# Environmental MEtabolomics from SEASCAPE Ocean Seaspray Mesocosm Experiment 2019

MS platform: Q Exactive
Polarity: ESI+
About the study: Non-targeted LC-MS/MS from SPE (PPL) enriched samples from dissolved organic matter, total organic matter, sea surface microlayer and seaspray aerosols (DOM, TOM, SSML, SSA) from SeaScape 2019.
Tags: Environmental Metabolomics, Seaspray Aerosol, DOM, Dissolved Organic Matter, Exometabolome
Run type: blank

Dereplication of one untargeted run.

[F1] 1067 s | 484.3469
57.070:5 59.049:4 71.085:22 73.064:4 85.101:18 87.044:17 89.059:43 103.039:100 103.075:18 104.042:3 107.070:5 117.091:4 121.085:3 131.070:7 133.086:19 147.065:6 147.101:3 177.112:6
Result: Main product ions: 133.086 C6H13O3+, 103.075 C5H11O2+, 103.039 C4H7O3+, 89.059 C4H9O2+, 85.101 C6H13+, 71.085 C5H11+. C23H50NO9+; most likely C23H46O9 as [M+NH4]+. No structure assigned.
Structure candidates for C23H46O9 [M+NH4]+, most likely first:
  CCCCCCCCCOCCOCCOCCOCCOCCOCCOCC(=O)O (in silico): 18%
  something else: 82%

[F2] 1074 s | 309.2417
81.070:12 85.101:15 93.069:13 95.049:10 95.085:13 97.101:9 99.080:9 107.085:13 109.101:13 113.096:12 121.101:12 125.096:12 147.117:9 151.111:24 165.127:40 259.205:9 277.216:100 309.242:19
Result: Peaks explained: 277.216 C18H29O2+, 165.127 C11H17O+, 151.111 C10H15O+. The ion is C19H33O3+. Class: Fatty Acyls.

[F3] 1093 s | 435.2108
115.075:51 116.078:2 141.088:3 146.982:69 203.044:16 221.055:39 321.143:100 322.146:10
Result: Fragment formulas: 321.143 C12H27NaO6P+, 146.982 C2H5NaO4P+, 115.075 C6H11O2+. C18H37NaO8P+; most likely C18H37O8P as [M+Na]+. No structure assigned. Class: Organic phosphoric acids and derivatives.
Structure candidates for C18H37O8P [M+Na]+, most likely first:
  bis(2-butoxyethyl) 2-(4-oxobutoxy)ethyl phosphate, CCCCOCCOP(=O)(OCCOCCCC)OCCOCCCC=O: 11%
  CCCCOCCOP(=O)(OCCOCCCC)OCCOC(=O)CCC (in silico): 8%
  CCCCOCCOP(=O)(OCCOCCCC)OCCOC(=O)C(C)C (in silico): 3%
  something else: 78%

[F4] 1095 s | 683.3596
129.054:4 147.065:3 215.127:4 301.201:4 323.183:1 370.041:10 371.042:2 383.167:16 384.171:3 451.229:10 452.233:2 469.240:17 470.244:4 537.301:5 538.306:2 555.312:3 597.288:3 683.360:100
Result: Assigned ions: 469.240 C22H38NaO9+, 383.167 C17H28NaO8+. C33H56NaO13+; most likely C33H56O13 as [M+Na]+. No structure assigned.

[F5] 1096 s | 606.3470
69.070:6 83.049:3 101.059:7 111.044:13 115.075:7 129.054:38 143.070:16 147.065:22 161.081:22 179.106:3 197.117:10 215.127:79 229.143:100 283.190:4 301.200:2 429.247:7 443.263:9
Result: Fragments: 229.143 C12H21O4+, 215.127 C11H19O4+. C29H52NO12+; most likely C29H48O12 as [M+NH4]+. No structure assigned. Class: Carboxylic acids and derivatives.

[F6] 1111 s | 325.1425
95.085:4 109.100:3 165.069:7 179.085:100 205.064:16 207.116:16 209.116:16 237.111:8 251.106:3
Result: Main product ions: 207.116 C16H15+, 205.064 C15H9O+, 179.085 C14H11+. C20H21O4+; most likely C20H20O4 as [M+H]+. No structure assigned.

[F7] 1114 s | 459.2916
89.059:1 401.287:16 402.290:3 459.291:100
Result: Assigned ions: 401.287 C20H42NaO6+, 89.059 C4H9O2+. C22H44NaO8+; most likely C22H44O8 as [M+Na]+. No structure assigned. Class: Carboxylic acids and derivatives.
Structure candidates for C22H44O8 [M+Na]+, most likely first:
  CCCCCCCCCCOCCOCCOCCOCCOCCOCC(=O)O: 48%
  something else: 52%

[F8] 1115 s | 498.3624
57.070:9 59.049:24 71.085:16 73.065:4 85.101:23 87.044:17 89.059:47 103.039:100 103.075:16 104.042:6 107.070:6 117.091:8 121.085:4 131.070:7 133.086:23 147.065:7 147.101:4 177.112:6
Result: Fragments: 103.039 C4H7O3+, 89.059 C4H9O2+, 59.049 C3H7O+. C24H52NO9+; most likely C24H48O9 as [M+NH4]+. No structure assigned.
Structure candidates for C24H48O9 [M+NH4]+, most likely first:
  CCCCCCCCCCOCCOCCOCCOCCOCCOCCOCC(=O)O: 58%
  something else: 42%

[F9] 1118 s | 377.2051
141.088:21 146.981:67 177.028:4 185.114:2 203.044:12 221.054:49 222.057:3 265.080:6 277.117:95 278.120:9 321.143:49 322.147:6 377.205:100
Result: Assigned ions: 277.117 C10H23NaO5P+, 146.981 C2H5NaO4P+. C16H35NaO6P+; most likely C16H35O6P as [M+Na]+. No structure assigned. Class: Organic phosphoric acids and derivatives.
Structure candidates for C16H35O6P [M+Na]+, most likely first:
  CCCCOCCOP(=O)(OCCCC)OCCOCCCC (in silico): 22%
  something else: 78%

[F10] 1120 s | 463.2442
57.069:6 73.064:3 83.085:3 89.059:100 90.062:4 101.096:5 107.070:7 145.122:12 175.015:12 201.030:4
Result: Main product ions: 145.122 C8H17O2+, 89.059 C4H9O2+. The ion is C22H40O8P+.

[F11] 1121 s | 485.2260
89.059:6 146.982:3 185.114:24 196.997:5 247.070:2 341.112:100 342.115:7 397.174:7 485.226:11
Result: C22H39NaO8P+; most likely C22H39O8P as [M+Na]+. No structure assigned. Class: Organic phosphoric acids and derivatives.
Structure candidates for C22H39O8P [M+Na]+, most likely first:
  CCCCOCCOCCOP(=O)(OCCOCCOCCCC)Oc1ccccc1 (in silico): 21%
  something else: 79%

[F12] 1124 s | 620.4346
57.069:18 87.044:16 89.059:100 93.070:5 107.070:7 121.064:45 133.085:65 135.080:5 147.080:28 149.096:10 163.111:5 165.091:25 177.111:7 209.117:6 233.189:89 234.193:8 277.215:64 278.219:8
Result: Assigned ions: 277.215 C18H29O2+, 233.189 C16H25O+, 133.085 C6H13O3+, 89.059 C4H9O2+. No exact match. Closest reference: Nonoxynol-9, CCCCCCCCCc1ccc(OCCOCCOCCOCCOCCOCCOCCOCCOCCO)cc1 ([M+NH4]+ 634.4525), shifted by -14.0157 (-CH2). Likely C32H58O10, observed as [M+NH4]+. Most simply one CH2 fewer (demethylated form or lower homolog), position undetermined. The link is tentative.

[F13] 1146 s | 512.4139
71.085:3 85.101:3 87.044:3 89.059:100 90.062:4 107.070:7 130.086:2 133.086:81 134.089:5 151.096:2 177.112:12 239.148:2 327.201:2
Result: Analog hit: Polidocanol | CCCCCCCCCCCCOCCOCCOCCOCCOCCOCCOCCOCCOCCO | [M+NH4]+ | delta -88.0524 | -C4H8O2. Formula C26H54O8, [M+NH4]+. The formula is firmer than the structure.

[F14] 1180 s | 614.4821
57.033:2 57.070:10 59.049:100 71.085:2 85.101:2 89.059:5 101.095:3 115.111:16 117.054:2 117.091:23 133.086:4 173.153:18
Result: Assigned ions: 173.153 C10H21O2+, 117.091 C6H13O2+, 115.111 C7H15O+, 89.059 C4H9O2+, 59.049 C3H7O+, 57.070 C4H9+. C31H68NO10+; most likely C31H64O10 as [M+NH4]+. No structure assigned. Class: Organooxygen compounds.
Structure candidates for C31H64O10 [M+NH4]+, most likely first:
  CCCCOCC(C)OCC(C)OCC(C)OCC(C)OCC(C)OCC(C)OCC(C)OCC(C)OCC(C)O: 46%
  CCCCOC(C)COC(C)COC(C)COC(C)COC(C)COC(C)COC(C)COC(C)COC(C)CO: 9%
  something else: 45%

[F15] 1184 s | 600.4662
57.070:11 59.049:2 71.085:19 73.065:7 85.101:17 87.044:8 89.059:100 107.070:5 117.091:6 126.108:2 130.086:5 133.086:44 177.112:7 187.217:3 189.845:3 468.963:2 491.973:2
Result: Assigned ions: 133.086 C6H13O3+, 89.059 C4H9O2+, 87.044 C4H7O2+, 85.101 C6H13+, 71.085 C5H11+, 57.070 C4H9+. The ion is C30H66NO10+. Class: Organooxygen compounds.

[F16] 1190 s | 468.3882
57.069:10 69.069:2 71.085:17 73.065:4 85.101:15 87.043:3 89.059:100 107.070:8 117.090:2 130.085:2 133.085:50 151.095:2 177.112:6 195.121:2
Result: Fragment formulas: 85.101 C6H13+, 71.085 C5H11+, 57.069 C4H9+. C24H54NO7+; most likely C24H50O7 as [M+NH4]+. No structure assigned. Class: Organooxygen compounds.
Structure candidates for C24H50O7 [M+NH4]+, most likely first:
  Hexaethylene glycol monododecyl ether, CCCCCCCCCCCCOCCOCCOCCOCCOCCOCCO: 56%
  something else: 44%

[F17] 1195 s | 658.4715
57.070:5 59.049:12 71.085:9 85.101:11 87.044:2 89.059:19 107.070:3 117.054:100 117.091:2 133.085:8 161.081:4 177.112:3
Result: Main product ions: 117.054 C5H9O3+, 89.059 C4H9O2+, 85.101 C6H13+, 59.049 C3H7O+. C32H68NO12+; most likely C32H64O12 as [M+NH4]+. No structure assigned. Class: Carboxylic acids and derivatives.
Structure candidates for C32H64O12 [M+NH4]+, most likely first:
  CCCCCCCCCCCOCCOCCOCCOCCOCCOCCOCCOCCOCCOCC(=O)OC (in silico): 21%
  something else: 79%

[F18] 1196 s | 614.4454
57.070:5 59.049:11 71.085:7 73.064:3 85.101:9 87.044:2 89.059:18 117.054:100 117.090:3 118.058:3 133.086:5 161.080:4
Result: C30H64NO11+; most likely C30H60O11 as [M+NH4]+. No structure assigned. Class: Carboxylic acids and derivatives.
Structure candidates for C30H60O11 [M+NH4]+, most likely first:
  CCCCCCCCCCCOCCOCCOCCOCCOCCOCCOCCOCCOCC(=O)OC (in silico): 20%
  CCCCCCCCCCOCCOCCOCCOCCOCCOCCOCCOCCOCCC(=O)OC: 4%
  something else: 76%

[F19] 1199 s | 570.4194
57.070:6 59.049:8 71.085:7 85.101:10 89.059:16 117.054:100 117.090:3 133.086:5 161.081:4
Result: Peaks explained: 117.054 C5H9O3+, 89.059 C4H9O2+, 85.101 C6H13+. C28H60NO10+; most likely C28H56O10 as [M+NH4]+. No structure assigned. Class: Carboxylic acids and derivatives.
Structure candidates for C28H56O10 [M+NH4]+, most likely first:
  CCCCCCCCCCCOCCOCCOCCOCCOCCOCCOCCOCC(=O)OC (in silico): 19%
  CCCCCCCCCCOCCOCCOCCOCCOCCOCCOCCOCCC(=O)OC: 6%
  something else: 75%

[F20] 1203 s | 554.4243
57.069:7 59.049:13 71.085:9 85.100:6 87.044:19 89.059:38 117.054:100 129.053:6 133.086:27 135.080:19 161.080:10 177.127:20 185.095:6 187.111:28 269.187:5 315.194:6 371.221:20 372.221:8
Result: C28H60NO9+; most likely C28H56O9 as [M+NH4]+. No structure assigned. Class: Carboxylic acids and derivatives.
Structure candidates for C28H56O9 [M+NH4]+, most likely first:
  CCCCCCCCCCCCCOCCOCCOCCOCCOCCOCCOCC(=O)OC: 41%
  CCCCCCCCCCCCOCCOCCOCCOCCOCCOCCOCCC(=O)OC: 5%
  something else: 54%
